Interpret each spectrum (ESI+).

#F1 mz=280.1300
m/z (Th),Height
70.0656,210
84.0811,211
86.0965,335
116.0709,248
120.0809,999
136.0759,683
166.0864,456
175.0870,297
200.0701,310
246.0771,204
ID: Likely formula C13H17N3O4 ([M+H]+, ion C13H18N3O4+). Likely class: Carboxylic acids and derivatives. Confidence 0.93. Observed at 0.6 min.
Annotated peaks: m/z 70.0656 C4H8N+; m/z 84.0811 C5H10N+; m/z 86.0965 C5H12N+; m/z 116.0709 C5H10NO2+; m/z 120.0809 C8H10N+; m/z 136.0759 C8H10NO+; m/z 166.0864 C9H12NO2+; m/z 175.0870 C10H11N2O+; m/z 200.0701 C12H10NO2+ (loss of CH8N2O2)
Structure candidates for C13H17N3O4 [M+H]+, most likely first: Gly-Gly-Phe, NCC(=O)NCC(=O)NC(Cc1ccccc1)C(=O)O (0.23); none of these (0.77)

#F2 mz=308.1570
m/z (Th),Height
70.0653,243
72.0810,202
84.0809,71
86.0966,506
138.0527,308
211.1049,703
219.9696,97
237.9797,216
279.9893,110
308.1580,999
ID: Likely formula C13H23N3O4 ([M+Na]+, ion C13H23N3NaO4+). Confidence 0.91. Observed at 1.2 min.
Annotated peaks: m/z 70.0653 C4H8N+; m/z 72.0810 C4H10N+; m/z 84.0809 C5H10N+; m/z 86.0966 C5H12N+; m/z 138.0527 C5H9NNaO2+; m/z 211.1049 C8H16N2NaO3+ (loss of C5H7NO); m/z 308.1580 C13H23N3NaO4+ precursor

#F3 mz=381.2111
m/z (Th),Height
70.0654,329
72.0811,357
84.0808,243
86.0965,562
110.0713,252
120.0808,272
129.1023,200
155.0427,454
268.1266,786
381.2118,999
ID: Likely formula C16H30N4O5 ([M+Na]+, ion C16H30N4NaO5+). Confidence 0.91. Observed at 2.7 min.
Annotated peaks: m/z 70.0654 C4H8N+; m/z 72.0811 C4H10N+; m/z 84.0808 C5H10N+; m/z 86.0965 C5H12N+; m/z 110.0713 C5H8N3+; m/z 120.0808 C8H10N+; m/z 129.1023 C6H13N2O+; m/z 155.0427 C4H8N2NaO3+; m/z 268.1266 C10H19N3NaO4+; m/z 381.2118 C16H30N4NaO5+ precursor

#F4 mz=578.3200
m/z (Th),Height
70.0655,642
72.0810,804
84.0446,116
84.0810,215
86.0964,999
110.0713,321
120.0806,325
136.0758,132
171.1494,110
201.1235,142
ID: Ion formula C25H48N5O8S+; adduct and structure open. This ion alone may not settle the call. Confidence 0.92. Observed at 3.0 min.
Annotated peaks: m/z 70.0655 C4H8N+; m/z 72.0810 C4H10N+; m/z 84.0446 C4H6NO+; m/z 84.0810 C5H10N+; m/z 86.0964 C5H12N+; m/z 110.0713 C5H8N3+; m/z 120.0806 C8H10N+; m/z 136.0758 C8H10NO+; m/z 171.1494 C9H19N2O+; m/z 201.1235 C9H17N2O3+

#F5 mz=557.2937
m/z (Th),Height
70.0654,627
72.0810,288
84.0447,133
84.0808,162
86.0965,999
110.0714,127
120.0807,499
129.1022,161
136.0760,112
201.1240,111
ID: Ion formula C27H42N4NaO7+; adduct and structure open. This ion alone may not settle the call. Confidence 0.91. Observed at 3.5 min.
Annotated peaks: m/z 70.0654 C4H8N+; m/z 72.0810 C4H10N+; m/z 84.0447 C4H6NO+; m/z 84.0808 C5H10N+; m/z 86.0965 C5H12N+; m/z 110.0714 C5H8N3+; m/z 120.0807 C8H10N+; m/z 129.1022 C6H13N2O+; m/z 136.0760 C8H10NO+; m/z 201.1240 C9H17N2O3+

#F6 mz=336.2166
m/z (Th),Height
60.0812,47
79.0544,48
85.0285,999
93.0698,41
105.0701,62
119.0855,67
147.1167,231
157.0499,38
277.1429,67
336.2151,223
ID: Ion formula C19H30NO4+; adduct and structure open. Likely class: Fatty Acyls. Confidence 1.00. Observed at 3.9 min.
Annotated peaks: m/z 60.0812 C3H10N+; m/z 79.0544 C6H7+; m/z 85.0285 C4H5O2+; m/z 93.0698 C7H9+; m/z 105.0701 C8H9+; m/z 119.0855 C9H11+; m/z 147.1167 C11H15+; m/z 277.1429 C16H21O4+ (loss of C3H9N); m/z 336.2151 C19H30NO4+ precursor

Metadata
Sample origin: Mus musculus
Mass spectrometer: Q Exactive
Preparation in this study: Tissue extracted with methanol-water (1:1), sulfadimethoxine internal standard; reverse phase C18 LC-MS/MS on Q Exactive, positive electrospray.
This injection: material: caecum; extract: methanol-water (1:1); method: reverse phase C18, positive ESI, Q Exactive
Title: ABX 3D Mouse Plates 1-16
Tags: 3DMouse
